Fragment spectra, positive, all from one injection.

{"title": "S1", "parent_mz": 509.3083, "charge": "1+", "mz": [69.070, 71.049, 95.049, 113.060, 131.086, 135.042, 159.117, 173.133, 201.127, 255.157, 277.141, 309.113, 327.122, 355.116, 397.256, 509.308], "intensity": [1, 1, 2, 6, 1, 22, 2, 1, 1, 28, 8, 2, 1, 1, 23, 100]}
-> The ion is C26H46NaO8+. (p = 0.94). tR 365 s.
Annotated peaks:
- 509.308 C26H46NaO8+ (precursor)
- 397.256 C20H38NaO6+
- 277.141 C14H22NaO4+
- 255.157 C12H24NaO4+
- 201.127 C14H17O+
- 159.117 C12H15+
- 135.042 C6H8NaO2+
- 113.060 C6H9O2+
- 95.049 C6H7O+
- 69.070 C5H9+

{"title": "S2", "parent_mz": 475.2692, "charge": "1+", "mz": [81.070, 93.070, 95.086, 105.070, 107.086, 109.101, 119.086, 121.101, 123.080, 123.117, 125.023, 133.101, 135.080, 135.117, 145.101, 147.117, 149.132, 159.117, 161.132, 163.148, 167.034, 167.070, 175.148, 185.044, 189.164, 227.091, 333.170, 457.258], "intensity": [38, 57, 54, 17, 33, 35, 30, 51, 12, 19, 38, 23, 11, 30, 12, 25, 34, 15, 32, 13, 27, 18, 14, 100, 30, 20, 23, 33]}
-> The ion is C27H39O7+. Class: Prenol lipids. (p = 0.99). tR 370 s.
Annotated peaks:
- 457.258 C27H37O6+ (loss of H2O)
- 333.170 C19H25O5+
- 227.091 C11H15O5+
- 189.164 C14H21+
- 185.044 C8H9O5+
- 175.148 C13H19+
- 167.070 C9H11O3+
- 167.034 C8H7O4+
- 163.148 C12H19+
- 161.132 C12H17+
- 159.117 C12H15+
- 149.132 C11H17+
- 147.117 C11H15+
- 145.101 C11H13+
- 135.117 C10H15+
- 135.080 C9H11O+
- 133.101 C10H13+
- 125.023 C6H5O3+
- 123.117 C9H15+
- 123.080 C8H11O+
- 119.086 C9H11+
- 109.101 C8H13+
- 107.086 C8H11+
- 105.070 C8H9+
- 95.086 C7H11+
- 93.070 C7H9+
- 81.070 C6H9+

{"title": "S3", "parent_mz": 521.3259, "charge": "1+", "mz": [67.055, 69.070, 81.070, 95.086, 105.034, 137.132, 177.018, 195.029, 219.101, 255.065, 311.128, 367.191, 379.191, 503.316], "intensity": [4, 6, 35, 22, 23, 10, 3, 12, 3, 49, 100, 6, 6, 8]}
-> Tentative composition C33H45O5+. (p = 0.59). tR 353 s.
Annotated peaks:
- 503.316 C33H43O4+ (loss of H2O)
- 379.191 C24H27O4+
- 367.191 C23H27O4+
- 311.128 C19H19O4+
- 255.065 C15H11O4+
- 195.029 C9H7O5+
- 137.132 C10H17+
- 105.034 C7H5O+
- 95.086 C7H11+
- 81.070 C6H9+
- 69.070 C5H9+

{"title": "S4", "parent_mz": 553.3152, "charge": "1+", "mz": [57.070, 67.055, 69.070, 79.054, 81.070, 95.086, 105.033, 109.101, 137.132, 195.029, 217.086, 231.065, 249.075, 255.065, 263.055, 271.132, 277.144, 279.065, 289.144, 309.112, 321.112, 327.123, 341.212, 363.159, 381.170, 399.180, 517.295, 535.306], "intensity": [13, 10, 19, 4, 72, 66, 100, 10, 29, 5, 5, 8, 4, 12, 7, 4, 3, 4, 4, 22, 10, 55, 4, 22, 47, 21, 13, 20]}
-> C33H45O7+; most likely C33H44O7 as [M+H]+. No structure assigned. (p = 0.92). tR 370 s.
Structure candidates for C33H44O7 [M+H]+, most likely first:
- CC(C)=CCC1CC2(CC(O)C(C)(C)O)C(=O)C3=C(OC(C)(C)C(O)C3)C(C(=O)c3ccccc3)(C2=O)C1(C)C: 0.09
- CC(C)=CCC1CC23CC(C(C)(C)O)OC2=C(CC(O)C(C)(C)O)C(=O)C(C(=O)c2ccccc2)(C3=O)C1(C)C (in silico): 0.07
- none of these: 0.84
Annotated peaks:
- 535.306 C33H43O6+ (loss of H2O)
- 517.295 C33H41O5+ (loss of 2 H2O)
- 399.180 C23H27O6+
- 381.170 C23H25O5+
- 363.159 C23H23O4+
- 327.123 C19H19O5+
- 321.112 C20H17O4+
- 309.112 C19H17O4+
- 289.144 C17H21O4+
- 271.132 C17H19O3+
- 263.055 C13H11O6+
- 255.065 C15H11O4+
- 249.075 C13H13O5+
- 231.065 C13H11O4+
- 217.086 C13H13O3+
- 195.029 C9H7O5+
- 137.132 C10H17+
- 109.101 C8H13+
- 105.033 C7H5O+
- 95.086 C7H11+
- 81.070 C6H9+
- 69.070 C5H9+
- 67.055 C5H7+
- 57.070 C4H9+

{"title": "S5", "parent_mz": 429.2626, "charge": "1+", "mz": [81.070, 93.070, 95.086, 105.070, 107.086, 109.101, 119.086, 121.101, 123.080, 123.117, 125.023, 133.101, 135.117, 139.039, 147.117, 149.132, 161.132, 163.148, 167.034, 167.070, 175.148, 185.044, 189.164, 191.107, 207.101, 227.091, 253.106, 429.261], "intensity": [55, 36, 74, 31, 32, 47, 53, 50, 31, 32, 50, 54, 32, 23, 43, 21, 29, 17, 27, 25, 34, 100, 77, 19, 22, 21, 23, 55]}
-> The ion is C26H37O5+. (p = 0.98). tR 370 s.
Annotated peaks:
- 429.261 C26H37O5+ (precursor)
- 253.106 C13H17O5+
- 227.091 C11H15O5+
- 207.101 C12H15O3+
- 191.107 C12H15O2+
- 189.164 C14H21+
- 185.044 C8H9O5+
- 175.148 C13H19+
- 167.070 C9H11O3+
- 167.034 C8H7O4+
- 163.148 C12H19+
- 161.132 C12H17+
- 149.132 C11H17+
- 147.117 C11H15+
- 139.039 C7H7O3+
- 135.117 C10H15+
- 133.101 C10H13+
- 125.023 C6H5O3+
- 123.117 C9H15+
- 123.080 C8H11O+
- 119.086 C9H11+
- 109.101 C8H13+
- 107.086 C8H11+
- 105.070 C8H9+
- 95.086 C7H11+
- 93.070 C7H9+
- 81.070 C6H9+

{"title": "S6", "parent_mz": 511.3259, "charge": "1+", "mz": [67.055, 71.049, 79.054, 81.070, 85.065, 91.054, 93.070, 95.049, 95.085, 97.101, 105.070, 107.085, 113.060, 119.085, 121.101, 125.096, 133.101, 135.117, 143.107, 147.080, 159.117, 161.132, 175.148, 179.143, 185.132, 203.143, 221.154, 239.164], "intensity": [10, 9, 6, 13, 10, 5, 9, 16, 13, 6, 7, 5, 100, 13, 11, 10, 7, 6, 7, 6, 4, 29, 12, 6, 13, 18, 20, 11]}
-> The ion is C28H47O8+. (p = 0.97). tR 373 s.
Annotated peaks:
- 239.164 C14H23O3+
- 221.154 C14H21O2+
- 203.143 C14H19O+
- 185.132 C14H17+
- 179.143 C12H19O+
- 175.148 C13H19+
- 161.132 C12H17+
- 159.117 C12H15+
- 147.080 C10H11O+
- 143.107 C8H15O2+
- 135.117 C10H15+
- 133.101 C10H13+
- 125.096 C8H13O+
- 119.085 C9H11+
- 113.060 C6H9O2+
- 107.085 C8H11+
- 105.070 C8H9+
- 97.101 C7H13+
- 95.085 C7H11+
- 95.049 C6H7O+
- 93.070 C7H9+
- 91.054 C7H7+
- 85.065 C5H9O+
- 81.070 C6H9+
- 79.054 C6H7+
- 71.049 C4H7O+
- 67.055 C5H7+

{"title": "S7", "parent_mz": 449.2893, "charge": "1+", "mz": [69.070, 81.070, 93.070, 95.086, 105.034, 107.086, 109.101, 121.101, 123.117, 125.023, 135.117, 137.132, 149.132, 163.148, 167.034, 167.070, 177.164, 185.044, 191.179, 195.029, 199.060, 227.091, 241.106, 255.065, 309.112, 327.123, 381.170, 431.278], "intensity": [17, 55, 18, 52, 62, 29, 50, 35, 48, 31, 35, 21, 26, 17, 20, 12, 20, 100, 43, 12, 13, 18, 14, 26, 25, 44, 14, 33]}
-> Tentative composition C26H41O6+. (p = 0.78). tR 375 s.
Annotated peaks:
- 431.278 C26H39O5+ (loss of H2O)
- 227.091 C11H15O5+
- 199.060 C9H11O5+
- 195.029 C9H7O5+
- 191.179 C14H23+
- 185.044 C8H9O5+
- 177.164 C13H21+
- 167.070 C9H11O3+
- 167.034 C8H7O4+
- 163.148 C12H19+
- 149.132 C11H17+
- 137.132 C10H17+
- 135.117 C10H15+
- 125.023 C6H5O3+
- 123.117 C9H15+
- 109.101 C8H13+
- 107.086 C8H11+
- 105.034 C7H5O+
- 95.086 C7H11+
- 93.070 C7H9+
- 81.070 C6H9+
- 69.070 C5H9+

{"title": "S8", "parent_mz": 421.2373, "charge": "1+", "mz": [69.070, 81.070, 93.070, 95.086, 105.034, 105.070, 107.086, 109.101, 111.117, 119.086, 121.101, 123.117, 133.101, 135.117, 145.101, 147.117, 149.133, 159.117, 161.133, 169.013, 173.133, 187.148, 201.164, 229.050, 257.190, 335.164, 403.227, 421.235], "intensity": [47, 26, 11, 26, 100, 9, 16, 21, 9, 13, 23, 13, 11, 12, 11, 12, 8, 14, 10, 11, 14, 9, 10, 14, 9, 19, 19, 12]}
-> The ion is C27H33O4+. (p = 0.99). tR 356 s.
Annotated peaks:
- 421.235 C27H33O4+ (precursor)
- 403.227 C27H31O3+ (loss of H2O)
- 335.164 C22H23O3+ (loss of C5H10O)
- 257.190 C18H25O+
- 229.050 C13H9O4+
- 201.164 C15H21+
- 187.148 C14H19+
- 173.133 C13H17+
- 161.133 C12H17+
- 159.117 C12H15+
- 149.133 C11H17+
- 147.117 C11H15+
- 145.101 C11H13+
- 135.117 C10H15+
- 133.101 C10H13+
- 123.117 C9H15+
- 119.086 C9H11+
- 111.117 C8H15+
- 109.101 C8H13+
- 107.086 C8H11+
- 105.070 C8H9+
- 105.034 C7H5O+
- 95.086 C7H11+
- 93.070 C7H9+
- 81.070 C6H9+
- 69.070 C5H9+

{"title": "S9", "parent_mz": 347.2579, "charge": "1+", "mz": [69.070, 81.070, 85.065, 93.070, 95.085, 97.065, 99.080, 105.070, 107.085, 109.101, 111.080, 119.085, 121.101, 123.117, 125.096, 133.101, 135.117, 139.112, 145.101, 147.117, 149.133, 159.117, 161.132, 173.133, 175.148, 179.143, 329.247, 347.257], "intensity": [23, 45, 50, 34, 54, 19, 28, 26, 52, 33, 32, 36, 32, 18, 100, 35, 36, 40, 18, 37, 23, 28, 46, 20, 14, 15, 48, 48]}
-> Level 3: related to the [M+H]+ ion of Dihydrotestosterone, CC12CCC3C(CCC4CC(=O)CCC43C)C1CCC2O, with +C3H4O (+56.0262 Da). That gives C22H34O3 ([M+H]+). The scaffold is a hypothesis. tR 371 s.
Annotated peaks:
- 347.257 C22H35O3+ (precursor)
- 329.247 C22H33O2+ (loss of H2O)
- 179.143 C12H19O+
- 175.148 C13H19+
- 173.133 C13H17+
- 161.132 C12H17+
- 159.117 C12H15+
- 149.133 C11H17+
- 147.117 C11H15+
- 145.101 C11H13+
- 139.112 C9H15O+
- 135.117 C10H15+
- 133.101 C10H13+
- 125.096 C8H13O+
- 123.117 C9H15+
- 119.085 C9H11+
- 111.080 C7H11O+
- 109.101 C8H13+
- 107.085 C8H11+
- 105.070 C8H9+
- 99.080 C6H11O+
- 97.065 C6H9O+
- 95.085 C7H11+
- 93.070 C7H9+
- 85.065 C5H9O+
- 81.070 C6H9+
- 69.070 C5H9+

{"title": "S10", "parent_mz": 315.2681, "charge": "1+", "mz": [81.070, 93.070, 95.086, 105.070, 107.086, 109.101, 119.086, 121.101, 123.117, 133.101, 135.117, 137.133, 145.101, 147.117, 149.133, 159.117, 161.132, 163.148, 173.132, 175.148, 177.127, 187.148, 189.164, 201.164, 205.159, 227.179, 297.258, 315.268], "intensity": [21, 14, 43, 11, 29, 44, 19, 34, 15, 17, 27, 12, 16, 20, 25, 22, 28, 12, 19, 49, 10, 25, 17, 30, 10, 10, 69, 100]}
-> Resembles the [M+H-H2O]+ spectrum of 24-oxocholesterol (LMST01010133) (CC(C)C(=O)CCC(C)C1CCC2C3CC=C4CC(O)CCC4(C)C3CCC12C, m/z 383.3308); the precursor differs by -C5H8. That gives C22H35O+. Treat the relationship as a lead only. tR 370 s.
Annotated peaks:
- 315.268 C22H35O+ (precursor)
- 297.258 C22H33+ (loss of H2O)
- 201.164 C15H21+
- 189.164 C14H21+
- 187.148 C14H19+
- 175.148 C13H19+
- 173.132 C13H17+
- 163.148 C12H19+
- 161.132 C12H17+
- 159.117 C12H15+
- 149.133 C11H17+
- 147.117 C11H15+
- 145.101 C11H13+
- 137.133 C10H17+
- 135.117 C10H15+
- 133.101 C10H13+
- 123.117 C9H15+
- 119.086 C9H11+
- 109.101 C8H13+
- 107.086 C8H11+
- 105.070 C8H9+
- 95.086 C7H11+
- 93.070 C7H9+
- 81.070 C6H9+

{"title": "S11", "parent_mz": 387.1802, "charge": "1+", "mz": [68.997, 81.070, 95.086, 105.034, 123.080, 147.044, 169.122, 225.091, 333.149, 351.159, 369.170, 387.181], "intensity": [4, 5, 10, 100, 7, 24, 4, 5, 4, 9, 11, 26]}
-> The ion is C22H27O6+. (p = 0.99). tR 353 s.
Annotated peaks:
- 387.181 C22H27O6+ (precursor)
- 369.170 C22H25O5+ (loss of H2O)
- 351.159 C22H23O4+ (loss of 2 H2O)
- 333.149 C22H21O3+ (loss of 3 H2O)
- 225.091 C15H13O2+
- 147.044 C9H7O2+
- 123.080 C8H11O+
- 105.034 C7H5O+
- 95.086 C7H11+
- 81.070 C6H9+
- 68.997 C3HO2+

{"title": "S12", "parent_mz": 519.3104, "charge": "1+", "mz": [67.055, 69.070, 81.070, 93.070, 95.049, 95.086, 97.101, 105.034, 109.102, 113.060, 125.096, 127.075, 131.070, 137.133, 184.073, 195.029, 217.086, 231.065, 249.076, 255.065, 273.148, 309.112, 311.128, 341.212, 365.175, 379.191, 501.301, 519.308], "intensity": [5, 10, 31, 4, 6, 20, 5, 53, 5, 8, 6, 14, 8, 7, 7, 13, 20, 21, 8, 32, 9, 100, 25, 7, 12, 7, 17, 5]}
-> Tentative composition C33H43O5+. This ion alone may not settle the call. (p = 0.79). tR 356 s.
Annotated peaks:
- 519.308 C33H43O5+ (precursor)
- 501.301 C33H41O4+ (loss of H2O)
- 379.191 C24H27O4+
- 365.175 C23H25O4+
- 341.212 C22H29O3+
- 311.128 C19H19O4+
- 309.112 C19H17O4+
- 273.148 C17H21O3+
- 255.065 C15H11O4+
- 249.076 C13H13O5+
- 231.065 C13H11O4+
- 217.086 C13H13O3+
- 195.029 C9H7O5+
- 137.133 C10H17+
- 131.070 C6H11O3+
- 127.075 C7H11O2+
- 125.096 C8H13O+
- 113.060 C6H9O2+
- 109.102 C8H13+
- 105.034 C7H5O+
- 97.101 C7H13+
- 95.086 C7H11+
- 95.049 C6H7O+
- 93.070 C7H9+
- 81.070 C6H9+
- 69.070 C5H9+
- 67.055 C5H7+

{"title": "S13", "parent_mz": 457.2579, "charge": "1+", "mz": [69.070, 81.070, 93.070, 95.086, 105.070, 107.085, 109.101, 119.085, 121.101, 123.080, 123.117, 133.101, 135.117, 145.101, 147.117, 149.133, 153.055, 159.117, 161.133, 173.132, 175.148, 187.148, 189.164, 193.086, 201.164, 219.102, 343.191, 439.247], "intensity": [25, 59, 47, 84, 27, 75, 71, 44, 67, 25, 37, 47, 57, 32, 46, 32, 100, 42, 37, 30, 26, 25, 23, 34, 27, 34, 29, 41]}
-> The ion is C27H37O6+. (p = 0.98). tR 358 s.
Annotated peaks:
- 439.247 C27H35O5+ (loss of H2O)
- 343.191 C21H27O4+
- 219.102 C13H15O3+
- 201.164 C15H21+
- 193.086 C11H13O3+
- 189.164 C14H21+
- 187.148 C14H19+
- 175.148 C13H19+
- 173.132 C13H17+
- 161.133 C12H17+
- 159.117 C12H15+
- 153.055 C8H9O3+
- 149.133 C11H17+
- 147.117 C11H15+
- 145.101 C11H13+
- 135.117 C10H15+
- 133.101 C10H13+
- 123.117 C9H15+
- 123.080 C8H11O+
- 119.085 C9H11+
- 109.101 C8H13+
- 107.085 C8H11+
- 105.070 C8H9+
- 95.086 C7H11+
- 93.070 C7H9+
- 81.070 C6H9+
- 69.070 C5H9+

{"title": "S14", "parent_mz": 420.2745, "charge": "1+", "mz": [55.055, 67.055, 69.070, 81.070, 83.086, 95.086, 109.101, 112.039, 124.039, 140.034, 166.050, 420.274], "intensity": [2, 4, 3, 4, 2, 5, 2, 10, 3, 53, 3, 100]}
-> The ion is C24H38NO5+. (p = 0.95). tR 371 s.
Annotated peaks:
- 420.274 C24H38NO5+ (precursor)
- 166.050 C8H8NO3+
- 140.034 C6H6NO3+
- 124.039 C6H6NO2+
- 112.039 C5H6NO2+
- 95.086 C7H11+
- 81.070 C6H9+
- 69.070 C5H9+
- 67.055 C5H7+

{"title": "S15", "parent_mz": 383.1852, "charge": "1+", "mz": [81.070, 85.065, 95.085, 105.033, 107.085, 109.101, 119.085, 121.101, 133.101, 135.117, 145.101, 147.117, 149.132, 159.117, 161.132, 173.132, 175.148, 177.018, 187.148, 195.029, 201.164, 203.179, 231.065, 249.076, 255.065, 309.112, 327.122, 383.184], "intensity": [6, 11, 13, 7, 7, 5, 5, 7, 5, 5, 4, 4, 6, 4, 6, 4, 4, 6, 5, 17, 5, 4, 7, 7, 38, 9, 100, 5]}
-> The ion is C23H27O5+. Class: Benzene and substituted derivatives. (p = 1.00). tR 372 s.
Annotated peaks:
- 383.184 C23H27O5+ (precursor)
- 327.122 C19H19O5+ (loss of C4H8)
- 309.112 C19H17O4+ (loss of C4H10O)
- 255.065 C15H11O4+
- 249.076 C13H13O5+
- 231.065 C13H11O4+
- 203.179 C15H23+
- 201.164 C15H21+
- 195.029 C9H7O5+
- 187.148 C14H19+
- 177.018 C9H5O4+
- 175.148 C13H19+
- 173.132 C13H17+
- 161.132 C12H17+
- 159.117 C12H15+
- 149.132 C11H17+
- 147.117 C11H15+
- 135.117 C10H15+
- 133.101 C10H13+
- 119.085 C9H11+
- 109.101 C8H13+
- 107.085 C8H11+
- 105.033 C7H5O+
- 95.085 C7H11+
- 85.065 C5H9O+
- 81.070 C6H9+

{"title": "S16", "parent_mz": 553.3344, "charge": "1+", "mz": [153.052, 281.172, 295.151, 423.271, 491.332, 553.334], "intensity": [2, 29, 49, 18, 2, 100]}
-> C28H50NaO9+; most likely C28H50O9 as [M+Na]+. No structure assigned. (p = 0.97). tR 358 s.
Annotated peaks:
- 553.334 C28H50NaO9+ (precursor)
- 423.271 C22H40NaO6+
- 295.151 C14H24NaO5+
- 281.172 C14H26NaO4+
- 153.052 C6H10NaO3+

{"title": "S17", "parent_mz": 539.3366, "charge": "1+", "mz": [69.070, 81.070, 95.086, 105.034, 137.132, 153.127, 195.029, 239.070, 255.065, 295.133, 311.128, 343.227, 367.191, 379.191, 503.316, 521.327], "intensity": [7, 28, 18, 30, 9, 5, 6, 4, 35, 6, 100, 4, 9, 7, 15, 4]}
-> Formula only (level 4): ion C33H47O6+; adduct uncertain. tR 354 s.
Annotated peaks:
- 503.316 C33H43O4+ (loss of 2 H2O)
- 379.191 C24H27O4+
- 367.191 C23H27O4+
- 311.128 C19H19O4+
- 295.133 C19H19O3+
- 255.065 C15H11O4+
- 239.070 C15H11O3+
- 195.029 C9H7O5+
- 153.127 C10H17O+
- 137.132 C10H17+
- 105.034 C7H5O+
- 95.086 C7H11+
- 81.070 C6H9+
- 69.070 C5H9+

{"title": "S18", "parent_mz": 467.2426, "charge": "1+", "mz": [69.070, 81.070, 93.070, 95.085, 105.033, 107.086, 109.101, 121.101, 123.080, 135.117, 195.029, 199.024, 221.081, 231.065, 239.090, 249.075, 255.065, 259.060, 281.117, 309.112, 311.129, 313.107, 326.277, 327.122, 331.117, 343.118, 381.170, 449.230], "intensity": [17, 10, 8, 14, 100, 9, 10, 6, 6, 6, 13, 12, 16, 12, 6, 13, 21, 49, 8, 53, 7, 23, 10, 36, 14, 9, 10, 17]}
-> The ion is C28H35O6+. (p = 0.92). tR 359 s.
Annotated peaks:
- 381.170 C23H25O5+ (loss of C5H10O)
- 343.118 C19H19O6+
- 331.117 C18H19O6+
- 327.122 C19H19O5+
- 313.107 C18H17O5+
- 311.129 C19H19O4+
- 309.112 C19H17O4+
- 281.117 C18H17O3+
- 259.060 C14H11O5+
- 255.065 C15H11O4+
- 249.075 C13H13O5+
- 231.065 C13H11O4+
- 221.081 C12H13O4+
- 199.024 C8H7O6+
- 195.029 C9H7O5+
- 135.117 C10H15+
- 123.080 C8H11O+
- 109.101 C8H13+
- 107.086 C8H11+
- 105.033 C7H5O+
- 95.085 C7H11+
- 93.070 C7H9+
- 81.070 C6H9+
- 69.070 C5H9+

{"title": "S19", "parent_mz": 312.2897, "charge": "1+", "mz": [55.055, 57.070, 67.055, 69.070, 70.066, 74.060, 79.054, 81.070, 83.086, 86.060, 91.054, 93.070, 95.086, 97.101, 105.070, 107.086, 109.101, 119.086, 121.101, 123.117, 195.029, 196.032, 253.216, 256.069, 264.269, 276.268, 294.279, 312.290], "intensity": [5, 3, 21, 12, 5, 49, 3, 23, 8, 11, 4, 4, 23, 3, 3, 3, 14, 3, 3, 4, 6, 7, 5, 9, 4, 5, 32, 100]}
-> C19H38NO2+; most likely C19H37NO2 as [M+H]+. No structure assigned. (p = 0.84). tR 357 s.
Annotated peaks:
- 312.290 C19H38NO2+ (precursor)
- 294.279 C19H36NO+ (loss of H2O)
- 276.268 C19H34N+ (loss of 2 H2O)
- 264.269 C18H34N+ (loss of CH4O2)
- 253.216 C16H29O2+ (loss of C3H9N)
- 123.117 C9H15+
- 119.086 C9H11+
- 109.101 C8H13+
- 107.086 C8H11+
- 105.070 C8H9+
- 97.101 C7H13+
- 95.086 C7H11+
- 93.070 C7H9+
- 91.054 C7H7+
- 86.060 C4H8NO+
- 83.086 C6H11+
- 81.070 C6H9+
- 79.054 C6H7+
- 74.060 C3H8NO+
- 70.066 C4H8N+
- 69.070 C5H9+
- 67.055 C5H7+
- 57.070 C4H9+
- 55.055 C4H7+

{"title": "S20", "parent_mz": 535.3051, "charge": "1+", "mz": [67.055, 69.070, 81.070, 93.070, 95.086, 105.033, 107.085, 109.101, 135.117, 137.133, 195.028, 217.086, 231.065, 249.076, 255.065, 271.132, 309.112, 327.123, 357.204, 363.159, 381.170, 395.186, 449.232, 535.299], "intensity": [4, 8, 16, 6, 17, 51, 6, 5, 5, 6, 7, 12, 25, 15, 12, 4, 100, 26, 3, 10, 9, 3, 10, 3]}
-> The ion is C33H43O6+. (p = 0.93). tR 361 s.
Annotated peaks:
- 535.299 C33H43O6+ (precursor)
- 449.232 C28H33O5+ (loss of C5H10O)
- 381.170 C23H25O5+
- 363.159 C23H23O4+
- 327.123 C19H19O5+
- 309.112 C19H17O4+
- 271.132 C17H19O3+
- 255.065 C15H11O4+
- 249.076 C13H13O5+
- 231.065 C13H11O4+
- 217.086 C13H13O3+
- 195.028 C9H7O5+
- 137.133 C10H17+
- 135.117 C10H15+
- 109.101 C8H13+
- 107.085 C8H11+
- 105.033 C7H5O+
- 95.086 C7H11+
- 93.070 C7H9+
- 81.070 C6H9+
- 69.070 C5H9+
- 67.055 C5H7+

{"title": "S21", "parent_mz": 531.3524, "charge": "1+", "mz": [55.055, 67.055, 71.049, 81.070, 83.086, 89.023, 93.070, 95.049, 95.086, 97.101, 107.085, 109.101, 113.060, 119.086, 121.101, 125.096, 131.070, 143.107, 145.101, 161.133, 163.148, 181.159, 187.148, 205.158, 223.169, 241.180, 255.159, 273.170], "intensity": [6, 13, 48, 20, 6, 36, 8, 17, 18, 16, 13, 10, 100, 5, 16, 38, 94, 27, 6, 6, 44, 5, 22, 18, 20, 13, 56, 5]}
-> The ion is C28H51O9+. (p = 0.95). tR 358 s.
Annotated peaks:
- 273.170 C14H25O5+
- 255.159 C14H23O4+
- 241.180 C14H25O3+
- 223.169 C14H23O2+
- 205.158 C14H21O+
- 187.148 C14H19+
- 181.159 C12H21O+
- 163.148 C12H19+
- 161.133 C12H17+
- 145.101 C11H13+
- 143.107 C8H15O2+
- 131.070 C6H11O3+
- 125.096 C8H13O+
- 119.086 C9H11+
- 113.060 C6H9O2+
- 109.101 C8H13+
- 107.085 C8H11+
- 97.101 C7H13+
- 95.086 C7H11+
- 95.049 C6H7O+
- 93.070 C7H9+
- 89.023 C3H5O3+
- 83.086 C6H11+
- 81.070 C6H9+
- 71.049 C4H7O+
- 67.055 C5H7+
- 55.055 C4H7+

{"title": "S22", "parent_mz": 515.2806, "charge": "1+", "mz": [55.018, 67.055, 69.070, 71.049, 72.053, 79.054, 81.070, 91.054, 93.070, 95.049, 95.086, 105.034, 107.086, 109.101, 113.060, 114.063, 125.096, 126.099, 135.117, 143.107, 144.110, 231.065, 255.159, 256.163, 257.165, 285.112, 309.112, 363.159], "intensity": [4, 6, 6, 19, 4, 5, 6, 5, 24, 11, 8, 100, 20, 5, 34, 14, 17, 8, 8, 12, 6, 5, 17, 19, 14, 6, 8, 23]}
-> The ion is C33H39O5+. (p = 0.91). tR 358 s.
Annotated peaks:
- 363.159 C23H23O4+
- 309.112 C19H17O4+
- 285.112 C17H17O4+
- 255.159 C14H23O4+
- 231.065 C13H11O4+
- 143.107 C8H15O2+
- 135.117 C10H15+
- 125.096 C8H13O+
- 113.060 C6H9O2+
- 109.101 C8H13+
- 107.086 C8H11+
- 105.034 C7H5O+
- 95.086 C7H11+
- 95.049 C6H7O+
- 93.070 C7H9+
- 91.054 C7H7+
- 81.070 C6H9+
- 79.054 C6H7+
- 71.049 C4H7O+
- 69.070 C5H9+
- 67.055 C5H7+
- 55.018 C3H3O+

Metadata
Source given for the study: environmental samples
Instrument: Q Exactive
Method: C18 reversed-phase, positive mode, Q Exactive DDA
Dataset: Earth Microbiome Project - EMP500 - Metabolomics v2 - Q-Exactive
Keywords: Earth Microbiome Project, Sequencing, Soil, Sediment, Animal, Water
